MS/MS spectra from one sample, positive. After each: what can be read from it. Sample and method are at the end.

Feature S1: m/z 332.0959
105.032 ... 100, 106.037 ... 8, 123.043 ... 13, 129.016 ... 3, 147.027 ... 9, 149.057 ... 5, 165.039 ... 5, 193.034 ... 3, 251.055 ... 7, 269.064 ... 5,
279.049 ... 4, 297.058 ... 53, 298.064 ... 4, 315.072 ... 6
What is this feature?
Likely formula C13H14O9 ([M+NH4]+, ion C13H18NO9+). Confidence 0.98. Retention time: 72 s.
Candidates for C13H14O9 [M+NH4]+, with the chance of each: 2-benzoyloxy-3,4,5-trihydroxyhexanedioic acid, O=C(OC(C(=O)O)C(O)C(O)C(O)C(=O)O)c1ccccc1, p=50%; O=C(OC(C(O)C(=O)O)C(O)C(O)C(=O)O)c1ccccc1 (in silico), p=4%; other, p=46%

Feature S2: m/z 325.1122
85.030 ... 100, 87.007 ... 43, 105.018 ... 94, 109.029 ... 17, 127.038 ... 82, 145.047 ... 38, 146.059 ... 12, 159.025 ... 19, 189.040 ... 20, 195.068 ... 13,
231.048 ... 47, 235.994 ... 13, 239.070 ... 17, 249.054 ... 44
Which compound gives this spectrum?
Ion formula C12H21O10+; adduct and structure open. Confidence 0.92. Retention time: 65 s.

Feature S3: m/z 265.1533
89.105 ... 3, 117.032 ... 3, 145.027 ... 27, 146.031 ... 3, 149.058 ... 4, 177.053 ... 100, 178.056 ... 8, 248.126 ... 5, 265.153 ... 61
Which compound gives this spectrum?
[M+H]+, C14H20N2O3, O=C(C=Cc1ccc(O)c(OC)c1)NCCCCN, Feruloylputrescine [level 2]. (Cinnamic acids and derivatives). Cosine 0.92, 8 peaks. Retention time: 95 s.

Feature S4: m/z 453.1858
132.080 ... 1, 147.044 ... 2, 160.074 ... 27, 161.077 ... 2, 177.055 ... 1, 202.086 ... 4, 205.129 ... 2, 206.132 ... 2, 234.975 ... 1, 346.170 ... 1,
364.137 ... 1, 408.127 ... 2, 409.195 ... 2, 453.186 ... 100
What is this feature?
Likely formula C21H28N2O9 ([M+H]+, ion C21H29N2O9+). Confidence 0.91. Retention time: 82 s.
Candidates for C21H28N2O9 [M+H]+, with the chance of each: CN(C)CCc1c[nH]c2ccc(OC3OC(COC(=O)CC(=O)O)C(O)C(O)C3O)cc12 (in silico), p=12%; CN(C)CCc1c[nH]c2cccc(OC3OC(COC(=O)CC(=O)O)C(O)C(O)C3O)c12 (in silico), p=6%; other, p=82%

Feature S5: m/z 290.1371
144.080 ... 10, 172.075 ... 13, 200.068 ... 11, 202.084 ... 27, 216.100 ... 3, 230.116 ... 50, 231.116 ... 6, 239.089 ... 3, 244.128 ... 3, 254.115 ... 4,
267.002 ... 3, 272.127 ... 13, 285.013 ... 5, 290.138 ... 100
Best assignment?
Main product ions: 272.127 C16H18NO3+, 230.116 C14H16NO2+. Likely formula C16H19NO4 ([M+H]+, ion C16H20NO4+). Likely class: Quinolines and derivatives. Confidence 0.95. Retention time: 100 s.

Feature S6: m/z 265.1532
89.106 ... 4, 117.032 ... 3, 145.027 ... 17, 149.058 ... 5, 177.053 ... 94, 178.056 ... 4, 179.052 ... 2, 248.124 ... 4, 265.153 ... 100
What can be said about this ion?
Feruloylputrescine, C14H20N2O3, [M+H]+, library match (level 2). SMILES COc1cc(C=CC(=O)NCCCCN)ccc1O. Class: Phenylpropanoids and polyketides > Cinnamic acids and derivatives. Retention time: 97 s.

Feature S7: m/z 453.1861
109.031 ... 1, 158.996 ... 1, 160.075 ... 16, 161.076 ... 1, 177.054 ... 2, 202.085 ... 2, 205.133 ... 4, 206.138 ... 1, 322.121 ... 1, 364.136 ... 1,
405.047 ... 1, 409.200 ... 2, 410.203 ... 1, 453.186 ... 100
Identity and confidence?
Likely formula C21H28N2O9 ([M+H]+, ion C21H29N2O9+). Confidence 0.92. Retention time: 82 s.
Candidates for C21H28N2O9 [M+H]+, with the chance of each: CN(C)CCc1c[nH]c2ccc(OC3OC(COC(=O)CC(=O)O)C(O)C(O)C3O)cc12 (in silico), p=12%; CN(C)CCc1c[nH]c2cccc(OC3OC(COC(=O)CC(=O)O)C(O)C(O)C3O)c12 (in silico), p=6%; other, p=82%

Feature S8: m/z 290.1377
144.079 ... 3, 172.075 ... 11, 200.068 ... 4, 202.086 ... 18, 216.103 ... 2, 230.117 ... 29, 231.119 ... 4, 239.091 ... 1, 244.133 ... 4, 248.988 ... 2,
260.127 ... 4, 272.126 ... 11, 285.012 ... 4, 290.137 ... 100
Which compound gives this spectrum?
Ion formula C16H20NO4+; adduct and structure open. Likely class: Quinolines and derivatives. Confidence 1.00. Retention time: 99 s.

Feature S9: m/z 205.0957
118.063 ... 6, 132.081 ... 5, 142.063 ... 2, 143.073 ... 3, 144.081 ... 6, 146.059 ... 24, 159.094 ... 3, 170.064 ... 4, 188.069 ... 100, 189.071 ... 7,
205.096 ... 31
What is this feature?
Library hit: Tryptophan; C11H12N2O2; [M+H]+; NC(Cc1c[nH]c2ccccc12)C(=O)O. Ambiguous: O=C(O)CNCc1c[nH]c2ccccc12 fits too. Compound class: Indoles and derivatives. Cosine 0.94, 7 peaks. Retention time: 81 s.

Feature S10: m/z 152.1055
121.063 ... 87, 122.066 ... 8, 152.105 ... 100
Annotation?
Ion formula C9H14NO+; adduct and structure open. Confidence 1.00. Retention time: 32 s.

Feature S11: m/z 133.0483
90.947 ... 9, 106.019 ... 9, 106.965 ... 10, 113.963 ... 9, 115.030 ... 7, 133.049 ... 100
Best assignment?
Unassigned. Retention time: 74 s.

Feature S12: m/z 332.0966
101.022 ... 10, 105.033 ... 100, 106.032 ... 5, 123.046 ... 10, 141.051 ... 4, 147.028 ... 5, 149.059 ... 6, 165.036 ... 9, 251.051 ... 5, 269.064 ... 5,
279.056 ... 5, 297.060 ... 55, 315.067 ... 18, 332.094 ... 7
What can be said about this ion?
Likely formula C13H14O9 ([M+NH4]+, ion C13H18NO9+). Confidence 0.97. Retention time: 70 s.
Candidates for C13H14O9 [M+NH4]+, with the chance of each: 2-benzoyloxy-3,4,5-trihydroxyhexanedioic acid, O=C(OC(C(=O)O)C(O)C(O)C(O)C(=O)O)c1ccccc1, p=50%; O=C(OC(C(O)C(=O)O)C(O)C(O)C(=O)O)c1ccccc1 (in silico), p=4%; other, p=46%

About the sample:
Source: Citrus sinensis
Acquired on: maXis 4G
Study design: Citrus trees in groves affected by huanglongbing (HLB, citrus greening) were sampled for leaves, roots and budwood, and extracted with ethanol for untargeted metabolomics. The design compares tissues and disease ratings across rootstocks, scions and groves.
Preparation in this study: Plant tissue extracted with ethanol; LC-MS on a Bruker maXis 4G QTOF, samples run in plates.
Run details: hlb disease rating: 3.5; genotype: rootstock: Cleopatra Mandarin; strain: Temple; material: Leaf
Study: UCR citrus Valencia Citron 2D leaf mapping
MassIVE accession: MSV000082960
